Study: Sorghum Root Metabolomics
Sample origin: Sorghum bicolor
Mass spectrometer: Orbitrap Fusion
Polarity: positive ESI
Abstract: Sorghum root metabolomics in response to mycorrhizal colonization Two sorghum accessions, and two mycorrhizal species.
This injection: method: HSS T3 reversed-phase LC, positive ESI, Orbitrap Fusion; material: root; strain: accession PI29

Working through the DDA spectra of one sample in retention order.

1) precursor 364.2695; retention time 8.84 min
strong (>30%): 81.0695 [C6H9+] 84.0440 [C4H6NO+] 86.0596 [C4H8NO+] 95.0851 [C7H11+] 109.1007 [C8H13+] 121.1007 [C9H13+] 135.1164 [C10H15+] 264.2322 [C17H30NO+] 274.2164 [C18H28NO+ (H10O5 lost)] 292.2270 [C18H30NO2+ (H8O4 lost)] 310.2377
medium (5-30%): 93.0694 [C7H9+] 107.0850 [C8H11+] 119.0850 [C9H11+] 123.1164 [C9H15+] 133.1007 [C10H13+] 147.1164 [C11H15+] 149.1321 [C11H17+] 191.1792 [C14H23+] 203.1792 [C15H23+] 208.2058 246.2215 [C17H28N+]
Best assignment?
Ion C18H38NO6+, likely [M+H]+ of C18H37NO6; structure open.
Chance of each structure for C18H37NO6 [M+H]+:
- OCCCC(O)CCCCCCCCC(O)C1NC(CO)C(O)C1O, p=23%
- OCCCCC(O)CCCCCCCC(O)C1NC(CO)C(O)C1O (in silico), p=6%
- OCCCC(O)C(O)CCCCCCCCC1NC(CO)C(O)C1O, p=4%
- something else, p=67%

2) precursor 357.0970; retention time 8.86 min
strong (>30%): 119.0485 [C8H7O+] 297.0754 [C17H13O5+ (C2H4O2 lost)] 314.0782 [C17H14O6+•] 315.0862 [C17H15O6+ (C2H2O lost)] 357.0972 [C19H17O7+ precursor]
medium (5-30%): 105.0693 [C8H9+] 133.0643 [C9H9O+] 137.0231 [C7H5O3+] 137.0593 [C8H9O2+] 151.0385 [C8H7O3+] 153.0541 [C8H9O3+] 161.0591 [C10H9O2+] 169.0489 [C8H9O4+] 175.0382 [C10H7O3+] 192.0649 195.0283 [C9H7O5+] 205.0488 [C11H9O4+] 271.0598 [C15H11O5+ (C4H6O2 lost)] 273.0755 [C15H13O5+ (C4H4O2 lost)]
weak (<5%): 91.0539 [C7H7+] 133.1009 165.0539 [C9H9O3+]
What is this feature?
Ion C19H17O7+, likely [M+H]+ of C19H16O7; structure open.

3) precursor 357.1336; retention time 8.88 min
strong (>30%): 105.0694 [C8H9+] 133.0644 [C9H9O+] 151.0386 [C8H7O3+] 161.0594 [C10H9O2+] 297.0761 314.0785 315.0864
medium (5-30%): 119.0486 [C8H7O+] 119.0856 [C9H11+] 131.0492 [C9H7O+] 133.1006 [C10H13+] 137.0594 [C8H9O2+] 143.0601 153.0543 [C8H9O3+] 159.0808 [C11H11O+] 162.0674 [C10H10O2+•] 165.0540 [C9H9O3+] 169.0492 [C8H9O4+] 175.0751 [C11H11O2+] 187.0752 [C12H11O2+] 195.0287 [C9H7O5+] 271.0598 [C15H11O5+ (C5H10O lost)]
Best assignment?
Ion formula C20H21O6+; adduct and structure open.
